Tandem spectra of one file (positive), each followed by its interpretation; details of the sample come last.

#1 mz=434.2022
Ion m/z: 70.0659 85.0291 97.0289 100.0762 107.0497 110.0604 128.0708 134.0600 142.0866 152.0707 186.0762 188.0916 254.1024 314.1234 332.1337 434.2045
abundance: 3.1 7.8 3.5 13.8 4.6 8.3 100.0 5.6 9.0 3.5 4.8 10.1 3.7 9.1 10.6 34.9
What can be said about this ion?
Tentative composition C19H32NO10+. Energy setting: 27.5.

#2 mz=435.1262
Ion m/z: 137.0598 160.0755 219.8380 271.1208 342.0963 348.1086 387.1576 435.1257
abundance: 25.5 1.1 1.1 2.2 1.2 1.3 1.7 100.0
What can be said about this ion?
Unknown. Energy setting: 27.5.

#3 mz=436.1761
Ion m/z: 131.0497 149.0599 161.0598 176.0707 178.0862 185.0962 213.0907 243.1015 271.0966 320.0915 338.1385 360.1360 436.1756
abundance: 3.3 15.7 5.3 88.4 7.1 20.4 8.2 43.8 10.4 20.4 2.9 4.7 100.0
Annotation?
Likely formula C25H25NO6 ([M+H]+, ion C25H26NO6+). Energy setting: 27.5.

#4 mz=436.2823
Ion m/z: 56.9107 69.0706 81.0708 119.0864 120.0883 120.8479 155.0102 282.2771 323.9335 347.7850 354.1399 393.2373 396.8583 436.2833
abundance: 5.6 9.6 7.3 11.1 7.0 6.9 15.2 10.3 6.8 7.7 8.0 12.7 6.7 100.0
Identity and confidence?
Unknown. Energy setting: 27.5.

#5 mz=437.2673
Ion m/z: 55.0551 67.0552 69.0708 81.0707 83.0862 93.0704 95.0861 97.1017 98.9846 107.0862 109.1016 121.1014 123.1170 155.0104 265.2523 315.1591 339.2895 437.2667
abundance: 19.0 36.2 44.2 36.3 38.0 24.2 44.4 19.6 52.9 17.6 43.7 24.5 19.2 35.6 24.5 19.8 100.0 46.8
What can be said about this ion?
C21H41O7P, [M+H]+: LPA 18:1 or an isomer (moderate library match). The chain is known only by its carbons and double bonds. Energy setting: 27.5.

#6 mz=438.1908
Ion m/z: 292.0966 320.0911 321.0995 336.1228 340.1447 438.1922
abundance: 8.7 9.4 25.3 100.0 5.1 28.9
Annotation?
Tentative composition C25H28NO6+. Energy setting: 27.5.

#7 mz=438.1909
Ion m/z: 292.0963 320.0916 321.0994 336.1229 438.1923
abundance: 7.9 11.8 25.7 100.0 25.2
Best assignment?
Tentative composition C25H28NO6+. Energy setting: 27.5.

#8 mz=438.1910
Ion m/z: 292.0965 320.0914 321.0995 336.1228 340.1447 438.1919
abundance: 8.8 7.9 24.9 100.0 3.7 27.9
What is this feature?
Tentative composition C25H28NO6+. Energy setting: 27.5.

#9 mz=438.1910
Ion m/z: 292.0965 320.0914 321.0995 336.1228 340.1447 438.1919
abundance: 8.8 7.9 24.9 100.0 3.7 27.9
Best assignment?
Tentative composition C25H28NO6+. Energy setting: 27.5.

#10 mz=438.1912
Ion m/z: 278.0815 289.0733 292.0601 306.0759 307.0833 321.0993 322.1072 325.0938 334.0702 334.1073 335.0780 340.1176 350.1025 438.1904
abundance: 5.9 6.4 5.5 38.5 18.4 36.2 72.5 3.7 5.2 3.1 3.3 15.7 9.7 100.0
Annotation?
The ion is C25H28NO6+. Energy setting: 27.5.

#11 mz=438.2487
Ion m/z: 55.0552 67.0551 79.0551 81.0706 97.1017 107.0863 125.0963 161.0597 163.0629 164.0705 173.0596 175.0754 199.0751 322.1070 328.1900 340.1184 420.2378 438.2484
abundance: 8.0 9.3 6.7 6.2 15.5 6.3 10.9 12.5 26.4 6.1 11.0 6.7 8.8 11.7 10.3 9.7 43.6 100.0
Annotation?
Likely formula C23H35NO7 ([M+H]+, ion C23H36NO7+). Energy setting: 27.5.

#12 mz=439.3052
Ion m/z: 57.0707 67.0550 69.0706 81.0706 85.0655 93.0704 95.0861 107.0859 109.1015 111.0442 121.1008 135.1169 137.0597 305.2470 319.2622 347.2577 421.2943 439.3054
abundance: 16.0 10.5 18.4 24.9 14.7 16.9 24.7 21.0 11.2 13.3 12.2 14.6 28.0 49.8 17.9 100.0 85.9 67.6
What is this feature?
The ion is C25H43O6+. Energy setting: 27.5.

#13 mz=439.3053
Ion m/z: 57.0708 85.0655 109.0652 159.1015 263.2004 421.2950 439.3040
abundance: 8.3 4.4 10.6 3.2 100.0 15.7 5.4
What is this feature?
The ion is C25H43O6+. Energy setting: 27.5.

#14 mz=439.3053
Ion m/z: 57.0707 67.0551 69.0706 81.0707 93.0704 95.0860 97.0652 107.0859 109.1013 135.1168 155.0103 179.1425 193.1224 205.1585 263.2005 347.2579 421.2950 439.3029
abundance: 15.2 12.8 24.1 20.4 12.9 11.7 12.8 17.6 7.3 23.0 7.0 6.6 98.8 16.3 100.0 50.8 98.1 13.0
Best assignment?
The ion is C25H43O6+. Energy setting: 27.5.

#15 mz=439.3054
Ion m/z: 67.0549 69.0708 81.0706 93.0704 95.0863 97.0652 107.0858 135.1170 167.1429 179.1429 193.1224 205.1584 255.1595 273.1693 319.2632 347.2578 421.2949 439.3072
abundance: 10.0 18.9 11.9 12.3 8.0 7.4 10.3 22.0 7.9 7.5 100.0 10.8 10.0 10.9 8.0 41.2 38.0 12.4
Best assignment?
The ion is C25H43O6+. Energy setting: 27.5.

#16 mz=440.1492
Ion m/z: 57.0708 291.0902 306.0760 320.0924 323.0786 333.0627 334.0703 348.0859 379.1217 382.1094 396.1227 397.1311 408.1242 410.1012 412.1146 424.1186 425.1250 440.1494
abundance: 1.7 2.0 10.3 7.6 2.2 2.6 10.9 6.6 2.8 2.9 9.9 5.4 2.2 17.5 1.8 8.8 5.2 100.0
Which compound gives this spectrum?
The ion is C27H22NO5+. Energy setting: 27.5.

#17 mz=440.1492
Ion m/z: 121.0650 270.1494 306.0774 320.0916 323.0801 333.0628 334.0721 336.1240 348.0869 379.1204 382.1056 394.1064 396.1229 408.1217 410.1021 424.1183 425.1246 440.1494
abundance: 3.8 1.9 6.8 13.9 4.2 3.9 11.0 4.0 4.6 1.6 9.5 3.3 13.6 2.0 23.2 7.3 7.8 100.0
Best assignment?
The ion is C27H22NO5+. Energy setting: 27.5.

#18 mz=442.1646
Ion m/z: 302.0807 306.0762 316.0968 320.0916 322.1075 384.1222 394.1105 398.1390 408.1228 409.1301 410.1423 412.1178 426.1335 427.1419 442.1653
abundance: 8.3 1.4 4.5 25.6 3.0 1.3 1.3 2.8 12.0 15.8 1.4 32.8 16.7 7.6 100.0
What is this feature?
The ion is C27H24NO5+. Energy setting: 27.5.

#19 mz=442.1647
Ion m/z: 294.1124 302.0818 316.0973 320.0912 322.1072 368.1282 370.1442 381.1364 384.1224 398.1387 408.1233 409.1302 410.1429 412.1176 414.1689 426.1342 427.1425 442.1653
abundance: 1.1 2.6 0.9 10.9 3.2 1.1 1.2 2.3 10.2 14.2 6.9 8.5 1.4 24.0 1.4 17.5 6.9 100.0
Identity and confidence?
The ion is C27H24NO5+. Energy setting: 27.5.

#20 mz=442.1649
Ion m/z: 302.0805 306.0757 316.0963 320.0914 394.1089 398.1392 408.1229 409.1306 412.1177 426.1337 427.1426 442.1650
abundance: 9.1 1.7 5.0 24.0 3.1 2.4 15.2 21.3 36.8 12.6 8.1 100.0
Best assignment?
The ion is C27H24NO5+. Energy setting: 27.5.

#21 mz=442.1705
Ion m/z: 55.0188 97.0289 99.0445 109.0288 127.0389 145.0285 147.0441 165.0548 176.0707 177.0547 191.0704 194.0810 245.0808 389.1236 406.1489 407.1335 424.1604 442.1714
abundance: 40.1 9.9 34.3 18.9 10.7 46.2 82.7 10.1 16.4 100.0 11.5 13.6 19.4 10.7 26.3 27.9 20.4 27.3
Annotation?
Precursor ion composition C20H28NO10+; no structure assigned. Energy setting: 27.5.

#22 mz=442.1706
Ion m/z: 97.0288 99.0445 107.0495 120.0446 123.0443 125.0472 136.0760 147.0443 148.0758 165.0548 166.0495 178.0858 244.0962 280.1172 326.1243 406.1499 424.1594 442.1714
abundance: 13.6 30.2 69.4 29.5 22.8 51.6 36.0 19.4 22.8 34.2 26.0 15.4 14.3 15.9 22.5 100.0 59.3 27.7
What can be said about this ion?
Likely formula C20H27NO10 ([M+H]+, ion C20H28NO10+). Energy setting: 27.5.

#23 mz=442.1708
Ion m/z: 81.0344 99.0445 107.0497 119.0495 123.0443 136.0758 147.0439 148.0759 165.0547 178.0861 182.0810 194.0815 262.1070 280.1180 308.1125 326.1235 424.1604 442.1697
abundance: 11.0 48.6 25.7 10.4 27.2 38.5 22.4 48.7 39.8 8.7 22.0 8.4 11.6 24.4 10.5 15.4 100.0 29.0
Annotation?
The ion is C20H28NO10+. Energy setting: 27.5.

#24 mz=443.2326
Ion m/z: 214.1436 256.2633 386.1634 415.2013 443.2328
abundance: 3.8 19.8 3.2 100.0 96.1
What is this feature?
The ion is C28H31N2O3+. Energy setting: 27.5.

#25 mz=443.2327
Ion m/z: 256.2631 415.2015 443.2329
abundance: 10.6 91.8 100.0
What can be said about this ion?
The ion is C28H31N2O3+. Likely class: Benzopyrans. Energy setting: 27.5.

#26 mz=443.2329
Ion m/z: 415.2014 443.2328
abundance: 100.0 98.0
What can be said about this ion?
The ion is C28H31N2O3+. Likely class: Benzopyrans. Energy setting: 27.5.

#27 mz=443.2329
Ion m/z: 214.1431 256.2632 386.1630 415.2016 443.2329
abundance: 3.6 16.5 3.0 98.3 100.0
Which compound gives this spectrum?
The ion is C28H31N2O3+. Energy setting: 27.5.

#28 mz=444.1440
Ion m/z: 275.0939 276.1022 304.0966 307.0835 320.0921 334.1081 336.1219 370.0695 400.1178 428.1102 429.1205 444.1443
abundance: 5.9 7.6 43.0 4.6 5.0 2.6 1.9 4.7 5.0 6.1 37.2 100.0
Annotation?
The ion is C26H22NO6+. Energy setting: 27.5.

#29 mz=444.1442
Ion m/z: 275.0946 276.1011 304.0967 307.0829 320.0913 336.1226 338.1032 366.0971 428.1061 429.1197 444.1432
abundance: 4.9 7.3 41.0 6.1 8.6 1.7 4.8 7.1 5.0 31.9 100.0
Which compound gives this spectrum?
The ion is C26H22NO6+. Energy setting: 27.5.

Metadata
Study organism: Coptis chinensis
MS platform: Q Exactive
Data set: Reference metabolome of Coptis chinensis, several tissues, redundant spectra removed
